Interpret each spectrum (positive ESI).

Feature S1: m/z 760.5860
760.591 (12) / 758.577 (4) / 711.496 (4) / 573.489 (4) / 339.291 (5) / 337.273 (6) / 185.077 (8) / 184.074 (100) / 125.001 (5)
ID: Fragments are those of a phosphatidylcholine. Mass fits PC 34:1, C42H82NO8P, as [M+H]+. Only the total of carbons and double bonds is known. RT = 723 s.
Peaks: 760.591 precursor; 339.291 C21H39O3+; 337.273 C21H37O3+

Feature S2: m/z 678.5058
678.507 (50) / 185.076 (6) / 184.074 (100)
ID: Likely formula C36H72NO8P ([M+H]+, ion C36H73NO8P+). Confidence 1.00. RT = 726 s

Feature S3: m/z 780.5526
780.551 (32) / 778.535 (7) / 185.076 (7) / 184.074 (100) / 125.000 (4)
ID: Likely formula C44H78NO8P ([M+H]+, ion C44H79NO8P+). Class: Glycerophospholipids. Confidence 0.96. RT = 726 s

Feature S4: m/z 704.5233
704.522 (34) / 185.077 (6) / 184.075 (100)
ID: phosphatidylcholine; PC 30:1; C38H74NO8P; [M+H]+. RT = 737 s

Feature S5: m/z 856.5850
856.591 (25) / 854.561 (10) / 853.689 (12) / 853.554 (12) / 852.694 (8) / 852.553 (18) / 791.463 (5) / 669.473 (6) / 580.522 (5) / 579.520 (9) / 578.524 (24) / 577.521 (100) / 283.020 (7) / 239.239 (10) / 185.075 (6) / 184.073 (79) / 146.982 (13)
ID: Likely formula C50H82NO8P ([M+H]+, ion C50H83NO8P+). Class: Glycerophospholipids. Confidence 0.93. RT = 741 s

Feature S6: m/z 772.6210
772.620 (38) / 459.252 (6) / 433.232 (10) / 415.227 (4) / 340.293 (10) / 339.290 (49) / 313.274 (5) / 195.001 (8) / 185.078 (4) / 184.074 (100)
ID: ether phosphatidylcholine; PC O-36:2; C44H86NO7P; [M+H]+. Only the total of carbons and double bonds is known. RT = 746 s.
Peaks: 772.620 precursor; 433.232 C21H38O7P+; 339.290 C21H39O3+; 313.274 C19H37O3+

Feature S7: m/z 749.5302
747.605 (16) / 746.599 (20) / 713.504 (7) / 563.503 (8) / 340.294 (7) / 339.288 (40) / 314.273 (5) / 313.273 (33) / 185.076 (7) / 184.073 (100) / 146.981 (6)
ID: No confident match or formula. RT = 750 s

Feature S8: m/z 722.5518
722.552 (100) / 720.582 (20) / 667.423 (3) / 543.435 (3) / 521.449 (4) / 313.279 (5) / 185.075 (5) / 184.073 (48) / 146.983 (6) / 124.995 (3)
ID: No annotation. RT = 750 s

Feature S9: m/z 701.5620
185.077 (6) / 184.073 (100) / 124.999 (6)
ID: SM 34:2;O2, C39H77N2O6P, [M+H]+; sphingomyelin by its class-specific fragments. RT = 756 s

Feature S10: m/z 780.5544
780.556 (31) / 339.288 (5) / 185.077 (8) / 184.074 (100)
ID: Level 3: PC 36:5 | C44H78NO8P | [M+H]+. RT = 756 s.
Peaks: 780.556 precursor; 339.288 C21H39O3+

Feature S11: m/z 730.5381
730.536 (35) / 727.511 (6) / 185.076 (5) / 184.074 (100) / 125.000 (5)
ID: Likely formula C40H76NO8P ([M+H]+, ion C40H77NO8P+). Confidence 0.93. RT = 756 s

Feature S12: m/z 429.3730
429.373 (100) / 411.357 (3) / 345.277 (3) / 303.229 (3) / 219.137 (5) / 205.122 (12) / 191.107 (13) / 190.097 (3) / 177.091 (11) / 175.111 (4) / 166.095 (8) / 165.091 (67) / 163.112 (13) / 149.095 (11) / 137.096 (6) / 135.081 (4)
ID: Composition C29H49O2+; not identified further. Confidence 0.98. RT = 757 s.
Peaks: 429.373 precursor; 345.277 C23H37O2+ (loss of C6H12); 219.137 C14H19O2+; 205.122 C13H17O2+; 191.107 C12H15O2+; 177.091 C11H13O2+; 175.111 C12H15O+; 165.091 C10H13O2+; 163.112 C11H15O+; 137.096 C9H13O+
Chance of each structure for C29H48O2 [M+H]+: Cc1c(C)c2c(c(C)c1O)CCC(C)(C=CCC(C)CCCC(C)CCCC(C)C)O2: 0.26; other: 0.74

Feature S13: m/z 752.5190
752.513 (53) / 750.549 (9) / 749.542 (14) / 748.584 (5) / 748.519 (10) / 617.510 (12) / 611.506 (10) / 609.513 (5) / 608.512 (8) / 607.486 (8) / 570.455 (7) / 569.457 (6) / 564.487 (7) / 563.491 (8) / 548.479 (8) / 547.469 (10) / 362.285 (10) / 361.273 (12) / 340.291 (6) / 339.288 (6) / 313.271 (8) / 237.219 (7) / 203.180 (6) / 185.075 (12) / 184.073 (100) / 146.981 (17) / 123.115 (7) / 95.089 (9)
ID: Composition C40H76NNaO8P+; not identified further. This ion alone may not settle the call. Confidence 0.95. RT = 759 s.
Peaks: 752.513 precursor; 362.285 C26H36N+; 313.271 C19H37O3+; 237.219 C14H30NaO+; 203.180 C15H23+

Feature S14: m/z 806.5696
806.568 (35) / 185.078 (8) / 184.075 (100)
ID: Likely formula C46H80NO8P ([M+H]+, ion C46H81NO8P+). Class: Glycerophospholipids. Confidence 0.94. RT = 763 s

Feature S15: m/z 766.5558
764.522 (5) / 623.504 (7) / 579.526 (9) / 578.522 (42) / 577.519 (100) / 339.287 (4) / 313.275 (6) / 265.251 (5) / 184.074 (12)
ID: [M+NH4]+ of PG 34:1, C40H77O10P (rule-based lipid annotation). RT = 766 s.
Peaks: 577.519 C37H69O4+ (loss of C3H12NO6P); 339.287 C21H39O3+; 313.275 C19H37O3+; 265.251 C18H33O+

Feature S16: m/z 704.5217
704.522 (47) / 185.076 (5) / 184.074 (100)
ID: Lipid: PC 30:1 (C38H74NO8P, [M+H]+). Only the total of carbons and double bonds is known. RT = 767 s

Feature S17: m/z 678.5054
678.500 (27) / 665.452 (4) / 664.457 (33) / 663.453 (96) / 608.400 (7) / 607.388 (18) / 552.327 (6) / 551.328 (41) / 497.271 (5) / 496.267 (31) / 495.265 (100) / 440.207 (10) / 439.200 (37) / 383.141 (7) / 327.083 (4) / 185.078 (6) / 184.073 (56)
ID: PC 28:0, C36H72NO8P, [M+H]+; phosphatidylcholine by its class-specific fragments. RT = 771 s

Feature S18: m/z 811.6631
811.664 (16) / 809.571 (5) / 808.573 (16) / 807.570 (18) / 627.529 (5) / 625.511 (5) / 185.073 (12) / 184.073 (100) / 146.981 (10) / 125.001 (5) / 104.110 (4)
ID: Likely formula C47H91N2O6P ([M+H]+, ion C47H92N2O6P+). Confidence 0.95. RT = 776 s

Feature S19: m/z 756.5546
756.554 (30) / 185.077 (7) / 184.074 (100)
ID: Likely formula C42H78NO8P ([M+H]+, ion C42H79NO8P+). Confidence 0.97. RT = 781 s

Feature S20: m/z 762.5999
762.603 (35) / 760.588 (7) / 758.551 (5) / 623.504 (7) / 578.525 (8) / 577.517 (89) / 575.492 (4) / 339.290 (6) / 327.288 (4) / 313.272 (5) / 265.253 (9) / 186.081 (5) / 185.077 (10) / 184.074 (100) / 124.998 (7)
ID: Level 3: PC 34:0 | C42H84NO8P | [M+H]+. Only the total of carbons and double bonds is known. RT = 781 s.
Peaks: 762.603 precursor; 623.504 C34H72O7P+ (loss of C8H13NO); 577.517 C37H69O4+ (loss of C5H16NO4P); 339.290 C21H39O3+; 327.288 C20H39O3+; 313.272 C19H37O3+; 265.253 C18H33O+

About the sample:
Organism: Homo sapiens
Mass spectrometer: maXis
Clinical group: cystic fibrosis
Material: lung tissue
Extract: ethyl acetate:methanol:water 2:2:1
Data set: Cystic Fibrosis Human lung tissue
